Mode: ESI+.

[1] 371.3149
* 285.009:4
* 147.064:56 <C6H11O4+>
* 129.054:100 <C6H9O3+>
* 111.044:62 <C6H7O2+>
* 101.060:47 <C5H9O2+>
* 91.057:6
* 83.049:5 <C5H7O+>
* 71.085:26 <C5H11+>
* 57.070:23 <C4H9+>
* 55.054:5 <C4H7+>
Result: [M+H]+ of Di(2-ethylhexyl) adipate (C22H42O4); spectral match. CCCCC(CC)COC(=O)CCCCC(=O)OCC(CC)CCCC Stereochemistry is not determined. Belongs to Lipids and lipid-like molecules / Fatty Acyls. Retention time: 897 s. Energy setting: 30.

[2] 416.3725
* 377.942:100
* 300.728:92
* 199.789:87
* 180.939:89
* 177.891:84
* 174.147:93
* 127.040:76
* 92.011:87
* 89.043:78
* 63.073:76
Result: No annotation. Retention time: 898 s. Energy setting: 30.

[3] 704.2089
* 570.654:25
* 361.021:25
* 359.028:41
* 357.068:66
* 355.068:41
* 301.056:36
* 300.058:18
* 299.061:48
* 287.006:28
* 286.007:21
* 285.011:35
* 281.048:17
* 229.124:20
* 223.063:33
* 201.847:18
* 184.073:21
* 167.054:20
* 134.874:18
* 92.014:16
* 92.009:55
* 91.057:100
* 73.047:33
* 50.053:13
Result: Unassigned. Retention time: 912 s. Energy setting: 30.

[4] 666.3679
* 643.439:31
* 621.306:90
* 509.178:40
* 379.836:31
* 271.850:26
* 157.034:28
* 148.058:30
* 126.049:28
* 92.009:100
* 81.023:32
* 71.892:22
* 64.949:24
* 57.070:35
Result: No annotation. Retention time: 917 s. Energy setting: 30.

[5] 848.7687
* 841.397:20
* 736.907:21
* 680.442:18
* 575.506:18
* 549.480:24
* 485.583:19
* 223.196:19
* 121.101:39 <C9H13+>
* 109.101:37 <C8H13+>
* 97.101:36 <C7H13+>
* 95.085:100 <C7H11+>
* 92.009:61
* 85.101:26 <C6H13+>
* 83.085:58 <C6H11+>
* 81.070:80 <C6H9+>
* 71.085:27 <C5H11+>
* 69.070:44 <C5H9+>
* 67.054:47 <C5H7+>
Result: C53H102NO6+; most likely C53H98O6 as [M+NH4]+. No structure assigned. Class: Glycerolipids. Retention time: 928 s. Energy setting: 30.

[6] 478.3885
* 88.112:100 <C5H14N+>
Result: The ion is C29H52NO4+. Class: Steroids and steroid derivatives. Retention time: 932 s. Energy setting: 30.

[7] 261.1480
* 149.023:100 <C8H5O3+>
* 71.086:15 <C5H11+>
* 57.070:15 <C4H9+>
Result: The ion is C16H21O3+. Class: Benzene and substituted derivatives. Retention time: 935 s. Energy setting: 30.

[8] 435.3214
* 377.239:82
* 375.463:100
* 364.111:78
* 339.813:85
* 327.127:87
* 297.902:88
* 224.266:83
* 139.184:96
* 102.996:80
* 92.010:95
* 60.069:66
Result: Not annotated. Retention time: 935 s. Energy setting: 30.

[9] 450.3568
* 149.023:8 <C8H5O3+>
* 60.081:100 <C3H10N+>
Result: The ion is C27H48NO4+. Retention time: 941 s. Energy setting: 30.

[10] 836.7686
* 762.810:18
* 660.724:18
* 565.520:86
* 563.500:100 <C36H67O4+>
* 549.486:83 <C35H65O4+>
* 509.254:21
* 224.192:17
* 97.101:25 <C7H13+>
* 95.085:36 <C7H11+>
* 92.013:36
* 92.007:22
* 83.086:16 <C6H11+>
* 72.907:15
* 71.085:16 <C5H11+>
Result: The ion is C52H102NO6+. Class: Glycerolipids. Retention time: 950 s. Energy setting: 30.

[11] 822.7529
* 549.488:100 <C35H65O4+>
* 482.967:35
* 458.504:32
* 410.492:32
* 272.063:28
* 214.753:39
* 203.950:32
* 97.101:30 <C7H13+>
* 95.085:55 <C7H11+>
* 92.010:29
* 89.029:27
* 85.101:43 <C6H13+>
* 83.085:36 <C6H11+>
* 81.070:37 <C6H9+>
* 63.021:25
* 62.930:32
Result: Ion formula probably C51H100NO6+. Retention time: 979 s. Energy setting: 30.

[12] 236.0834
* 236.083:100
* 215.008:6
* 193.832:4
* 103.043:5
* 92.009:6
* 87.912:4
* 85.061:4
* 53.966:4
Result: No confident match or formula. Retention time: 1001 s. Energy setting: 30.

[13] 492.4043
* 102.128:100
* 85.101:9 <C6H13+>
Result: Ion formula probably C30H54NO4+. Retention time: 1004 s. Energy setting: 30.

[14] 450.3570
* 149.023:8 <C8H5O3+>
* 60.081:100 <C3H10N+>
Result: The ion is C27H48NO4+. Retention time: 1006 s. Energy setting: 30.

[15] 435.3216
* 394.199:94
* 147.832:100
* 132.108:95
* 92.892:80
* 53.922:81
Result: No confident match or formula. Retention time: 1007 s. Energy setting: 30.

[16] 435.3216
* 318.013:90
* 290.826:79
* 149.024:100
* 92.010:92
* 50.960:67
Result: Unknown. Retention time: 1020 s. Energy setting: 30.

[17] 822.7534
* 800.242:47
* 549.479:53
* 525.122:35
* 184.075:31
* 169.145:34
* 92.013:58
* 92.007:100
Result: Not annotated. Retention time: 1025 s. Energy setting: 30.

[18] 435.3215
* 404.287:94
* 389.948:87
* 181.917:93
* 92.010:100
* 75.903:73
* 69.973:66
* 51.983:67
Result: Unassigned. Retention time: 1027 s. Energy setting: 30.

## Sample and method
Species: Mus musculus
Mass spectrometer: Thermo Q Exactive Orbitrap
Preparation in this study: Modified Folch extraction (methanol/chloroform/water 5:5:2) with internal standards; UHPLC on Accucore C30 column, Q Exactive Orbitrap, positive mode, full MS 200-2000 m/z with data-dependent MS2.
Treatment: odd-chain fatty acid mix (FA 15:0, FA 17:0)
Genotype: wild type
Strain: 3T3-L1
Time: 96 h
Dose: 100 uM
Material: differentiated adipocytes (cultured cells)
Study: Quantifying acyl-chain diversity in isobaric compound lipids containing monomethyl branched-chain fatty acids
